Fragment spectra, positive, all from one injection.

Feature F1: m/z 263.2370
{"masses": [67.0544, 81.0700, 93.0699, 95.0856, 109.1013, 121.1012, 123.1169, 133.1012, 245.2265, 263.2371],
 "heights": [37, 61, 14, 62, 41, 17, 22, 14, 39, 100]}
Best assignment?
Ion formula C18H31O+; adduct and structure open. Likely class: Fatty Acyls. Possibly formed in the source. Elutes at 468 s.

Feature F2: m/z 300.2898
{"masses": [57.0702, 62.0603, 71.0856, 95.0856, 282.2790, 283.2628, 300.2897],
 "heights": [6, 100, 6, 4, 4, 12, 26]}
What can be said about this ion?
C18H37NO2, seen as [M+H]+. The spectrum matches Palmitoylethanolamide, CCCCCCCCCCCCCCCC(=O)NCCO (MSI level 2). Chain, branch and double-bond positions are not determined. Elutes at 454 s.

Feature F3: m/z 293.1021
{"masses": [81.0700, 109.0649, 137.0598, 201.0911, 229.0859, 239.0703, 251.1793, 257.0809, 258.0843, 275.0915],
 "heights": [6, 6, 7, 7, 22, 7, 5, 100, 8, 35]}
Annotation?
Formula C15H16O6, ion [M+H]+. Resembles Altenuene (O=C1OC2(C)CC(O)C(O)C=C2c2cc(OC)cc(O)c21) but not peak for peak; possibly an isomer. Class: Organoheterocyclic compounds > Benzopyrans. Elutes at 465 s.

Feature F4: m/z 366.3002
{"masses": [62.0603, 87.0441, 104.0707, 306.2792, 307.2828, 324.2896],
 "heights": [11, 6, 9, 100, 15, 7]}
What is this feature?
Ion C22H40NO3+, likely [M+H]+ of C22H39NO3; structure open. Likely class: Fatty Acyls. Elutes at 467 s.
Ranked candidates for C22H39NO3 [M+H]+: CCCCCC=CCC=CCCCCCCCC(=O)NCCOC(C)=O (in silico) (22%); none of these (78%)

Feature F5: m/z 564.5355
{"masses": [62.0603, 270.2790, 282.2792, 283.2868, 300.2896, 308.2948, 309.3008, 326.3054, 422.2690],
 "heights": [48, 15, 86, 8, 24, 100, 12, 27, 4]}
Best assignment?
Ion C36H70NO3+, likely [M+H]+ of C36H69NO3; structure open. Elutes at 468 s.
Ranked candidates for C36H69NO3 [M+H]+: N-hexadecanoyl-N-(2-hydroxyethyl)octadec-9-enamide, CCCCCCCCC=CCCCCCCCC(=O)N(CCO)C(=O)CCCCCCCCCCCCCCC (19%); CCCCCCCCC=CCCCCCCCC(=O)NCCOC(=O)CCCCCCCCCCCCCCC (in silico) (10%); CCCCCCCCC=CCCCCCCCC(=O)OCCNC(=O)CCCCCCCCCCCCCCC (in silico) (7%); none of these (64%)

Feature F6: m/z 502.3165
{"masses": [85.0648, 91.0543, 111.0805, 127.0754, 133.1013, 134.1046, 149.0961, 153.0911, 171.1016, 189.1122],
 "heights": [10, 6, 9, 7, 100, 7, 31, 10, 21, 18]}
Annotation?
C29H40O6, [M+NH4]+: CCCc1ccc(C2OC(C(O)CO)C3OC(c4ccc(CCC)cc4)OC(CCC)C3O2)cc1 or an isomer (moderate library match). Elutes at 457 s.

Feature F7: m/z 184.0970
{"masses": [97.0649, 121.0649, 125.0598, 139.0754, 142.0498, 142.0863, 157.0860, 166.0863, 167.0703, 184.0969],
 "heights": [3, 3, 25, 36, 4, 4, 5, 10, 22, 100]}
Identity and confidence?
Ion C9H14NO3+, likely [M+H]+ of C9H13NO3; structure open. Elutes at 461 s.
Ranked candidates for C9H13NO3 [M+H]+: 3-Aipta, CC(=O)C1=C(O)C(C(C)C)NC1=O (15%); none of these (85%)

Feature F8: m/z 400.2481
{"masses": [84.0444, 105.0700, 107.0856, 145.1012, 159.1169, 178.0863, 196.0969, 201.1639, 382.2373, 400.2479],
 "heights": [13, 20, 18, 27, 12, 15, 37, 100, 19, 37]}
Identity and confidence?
Tentative: Altersetin (C24H33NO4, [M+H]+), CC=CC=CC1C=CC2CC(C)CCC2C1(C)C(O)=C1C(=O)C(C(C)O)N=C1O, or a close isomer. The spectrum does not separate it from CC=CC=CC1C=CC2CC(C)CCC2C1(C)C(=O)c1c(O)[nH]c(C(C)O)c1O. Elutes at 458 s.

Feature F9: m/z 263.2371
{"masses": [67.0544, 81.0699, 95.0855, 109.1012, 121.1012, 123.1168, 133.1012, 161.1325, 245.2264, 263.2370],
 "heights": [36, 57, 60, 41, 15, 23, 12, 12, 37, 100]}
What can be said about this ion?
Ion formula C18H31O+; adduct and structure open. Elutes at 456 s.

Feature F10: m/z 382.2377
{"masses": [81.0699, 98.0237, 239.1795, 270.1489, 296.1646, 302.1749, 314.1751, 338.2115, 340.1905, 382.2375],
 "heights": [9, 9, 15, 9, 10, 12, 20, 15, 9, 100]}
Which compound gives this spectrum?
Ion formula C24H32NO3+; adduct and structure open. Elutes at 475 s.
Ranked candidates for C24H33NO4 [M+H-H2O]+: Altersetin, CC=CC=CC1C=CC2CC(C)CCC2C1(C)C(O)=C1C(=O)NC(C(C)O)C1=O (30%); none of these (70%)

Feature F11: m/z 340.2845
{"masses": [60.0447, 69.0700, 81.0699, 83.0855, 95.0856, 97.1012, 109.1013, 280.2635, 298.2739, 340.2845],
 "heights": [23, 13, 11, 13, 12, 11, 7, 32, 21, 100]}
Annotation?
Ion C20H38NO3+, likely [M+H]+ of C20H37NO3; structure open. Likely class: Fatty Acyls. Elutes at 453 s.

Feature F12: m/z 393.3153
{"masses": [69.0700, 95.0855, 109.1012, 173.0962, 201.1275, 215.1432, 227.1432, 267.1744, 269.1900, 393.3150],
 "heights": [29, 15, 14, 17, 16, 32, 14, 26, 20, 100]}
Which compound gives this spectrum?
Ion formula probably C28H41O+. Elutes at 472 s.

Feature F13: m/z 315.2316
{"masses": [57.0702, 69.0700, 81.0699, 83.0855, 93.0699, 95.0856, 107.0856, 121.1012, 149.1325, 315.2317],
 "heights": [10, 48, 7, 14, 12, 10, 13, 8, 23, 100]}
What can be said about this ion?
Ion formula C21H31O2+; adduct and structure open. Elutes at 474 s.

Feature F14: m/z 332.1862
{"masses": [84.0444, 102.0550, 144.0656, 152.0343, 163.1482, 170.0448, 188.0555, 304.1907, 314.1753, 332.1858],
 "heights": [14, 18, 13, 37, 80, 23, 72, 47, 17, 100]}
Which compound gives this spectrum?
Ion formula C19H26NO4+; adduct and structure open. Elutes at 468 s.

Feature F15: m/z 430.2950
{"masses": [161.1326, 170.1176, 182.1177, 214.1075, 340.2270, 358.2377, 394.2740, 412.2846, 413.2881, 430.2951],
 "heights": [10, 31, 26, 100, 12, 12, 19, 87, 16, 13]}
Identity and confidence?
Level 2: C26H39NO4 | [M+H]+ | CCC(C)c1c(O)c(C(=O)C2C3C(C)CC(C)CC3C=CC2C2(C)OC2C)c(O)n1C. Elutes at 453 s.

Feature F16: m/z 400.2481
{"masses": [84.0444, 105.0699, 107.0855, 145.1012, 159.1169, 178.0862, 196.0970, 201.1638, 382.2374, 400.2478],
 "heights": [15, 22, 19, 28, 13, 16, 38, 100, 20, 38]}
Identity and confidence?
C24H33NO4, [M+H]+: Altersetin or an isomer (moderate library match). CC=CC=CC1C=CC2CC(C)CCC2C1(C)C(O)=C1C(=O)C(C(C)O)N=C1O The spectrum does not separate it from CC=CC=CC1C=CC2CC(C)CCC2C1(C)C(=O)c1c(O)[nH]c(C(C)O)c1O. Elutes at 468 s.

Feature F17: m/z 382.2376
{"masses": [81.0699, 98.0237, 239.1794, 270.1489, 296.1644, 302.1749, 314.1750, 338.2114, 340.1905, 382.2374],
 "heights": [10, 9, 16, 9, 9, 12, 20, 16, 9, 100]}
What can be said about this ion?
Ion formula C24H32NO3+; adduct and structure open. Elutes at 464 s.
Ranked candidates for C24H33NO4 [M+H-H2O]+: Altersetin, CC=CC=CC1C=CC2CC(C)CCC2C1(C)C(O)=C1C(=O)NC(C(C)O)C1=O (30%); none of these (70%)

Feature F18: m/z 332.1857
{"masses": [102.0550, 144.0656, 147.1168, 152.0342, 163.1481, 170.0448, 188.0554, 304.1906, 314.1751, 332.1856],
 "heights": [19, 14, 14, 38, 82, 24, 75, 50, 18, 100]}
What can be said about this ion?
Ion formula C19H26NO4+; adduct and structure open. Elutes at 457 s.

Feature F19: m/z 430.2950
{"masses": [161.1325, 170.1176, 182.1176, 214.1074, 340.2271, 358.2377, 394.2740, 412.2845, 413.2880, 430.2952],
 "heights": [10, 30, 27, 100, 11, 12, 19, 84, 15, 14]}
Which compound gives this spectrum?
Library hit: CCC(C)c1c(O)c(C(=O)C2C3C(C)CC(C)CC3C=CC2C2(C)OC2C)c(O)n1C; C26H39NO4; [M+H]+. Stereochemistry is not determined. Elutes at 474 s.

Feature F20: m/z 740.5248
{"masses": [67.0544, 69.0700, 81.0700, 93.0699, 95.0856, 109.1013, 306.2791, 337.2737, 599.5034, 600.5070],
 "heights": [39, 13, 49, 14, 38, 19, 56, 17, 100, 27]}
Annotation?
PE 36:4, C41H74NO8P, [M+H]+; phosphatidylethanolamine by its class-specific fragments. Only the total of carbons and double bonds is known. Elutes at 467 s.

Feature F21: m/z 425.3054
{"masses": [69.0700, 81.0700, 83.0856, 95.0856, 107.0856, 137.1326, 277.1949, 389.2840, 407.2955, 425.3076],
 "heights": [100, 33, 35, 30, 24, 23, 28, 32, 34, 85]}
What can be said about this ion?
Ion formula C28H41O3+; adduct and structure open. Elutes at 459 s.

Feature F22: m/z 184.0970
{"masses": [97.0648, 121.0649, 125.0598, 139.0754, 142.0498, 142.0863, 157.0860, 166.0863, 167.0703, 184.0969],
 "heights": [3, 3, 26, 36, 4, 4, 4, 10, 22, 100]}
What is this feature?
Ion C9H14NO3+, likely [M+H]+ of C9H13NO3; structure open. Elutes at 471 s.
Ranked candidates for C9H13NO3 [M+H]+: 3-Aipta, CC(=O)C1=C(O)C(C(C)C)NC1=O (15%); none of these (85%)

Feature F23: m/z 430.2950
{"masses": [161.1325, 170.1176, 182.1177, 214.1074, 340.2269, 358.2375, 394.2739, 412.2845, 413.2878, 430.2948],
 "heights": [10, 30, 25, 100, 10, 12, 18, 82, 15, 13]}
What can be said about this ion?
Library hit: c1(O)c(C(=O)C2C3C(C)CC(C)CC3C=CC2C2(C)OC2C)c(O)c(C(C)CC)n1C; C26H39NO4; [M+H]+. Elutes at 463 s.

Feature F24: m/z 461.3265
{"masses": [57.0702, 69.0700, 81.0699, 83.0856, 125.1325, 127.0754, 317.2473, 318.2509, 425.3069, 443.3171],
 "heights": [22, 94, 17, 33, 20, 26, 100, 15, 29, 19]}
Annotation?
Ion formula C28H45O5+; adduct and structure open. Elutes at 464 s.

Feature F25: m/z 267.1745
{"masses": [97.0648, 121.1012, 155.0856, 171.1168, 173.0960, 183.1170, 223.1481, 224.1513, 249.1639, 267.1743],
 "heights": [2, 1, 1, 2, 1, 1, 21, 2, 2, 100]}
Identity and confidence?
Ion formula C19H23O+; adduct and structure open. Elutes at 459 s.

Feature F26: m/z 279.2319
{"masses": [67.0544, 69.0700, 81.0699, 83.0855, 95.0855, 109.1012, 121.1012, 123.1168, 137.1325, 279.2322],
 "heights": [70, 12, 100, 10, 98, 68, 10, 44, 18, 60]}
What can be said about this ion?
Ion formula C18H31O2+; adduct and structure open. Likely class: Fatty Acyls. Elutes at 470 s.

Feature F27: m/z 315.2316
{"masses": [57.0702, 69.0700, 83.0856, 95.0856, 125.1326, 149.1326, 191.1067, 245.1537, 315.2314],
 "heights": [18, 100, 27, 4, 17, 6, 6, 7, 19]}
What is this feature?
Ion formula C21H31O2+; adduct and structure open. Elutes at 454 s.

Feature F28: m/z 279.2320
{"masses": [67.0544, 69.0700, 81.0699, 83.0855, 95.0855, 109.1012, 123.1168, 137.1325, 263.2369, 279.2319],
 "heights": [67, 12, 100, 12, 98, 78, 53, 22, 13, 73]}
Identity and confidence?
Ion formula C18H31O2+; adduct and structure open. Likely class: Fatty Acyls. Elutes at 459 s.

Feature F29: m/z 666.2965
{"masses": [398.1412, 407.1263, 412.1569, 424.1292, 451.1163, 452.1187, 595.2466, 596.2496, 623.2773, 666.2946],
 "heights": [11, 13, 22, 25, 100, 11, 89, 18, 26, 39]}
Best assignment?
Unassigned. Elutes at 463 s.

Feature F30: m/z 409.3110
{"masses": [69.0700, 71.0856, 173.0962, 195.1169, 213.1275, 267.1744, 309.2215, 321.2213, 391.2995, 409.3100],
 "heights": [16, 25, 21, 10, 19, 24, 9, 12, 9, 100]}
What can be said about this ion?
Ion formula C28H41O2+; adduct and structure open. Elutes at 457 s.

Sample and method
Organism or sample type: Alternaria
Mass spectrometer: Q Exactive
Sample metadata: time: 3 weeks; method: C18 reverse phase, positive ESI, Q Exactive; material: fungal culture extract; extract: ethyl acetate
Data set: Chemical and Genetic Fungal Diversity
Repository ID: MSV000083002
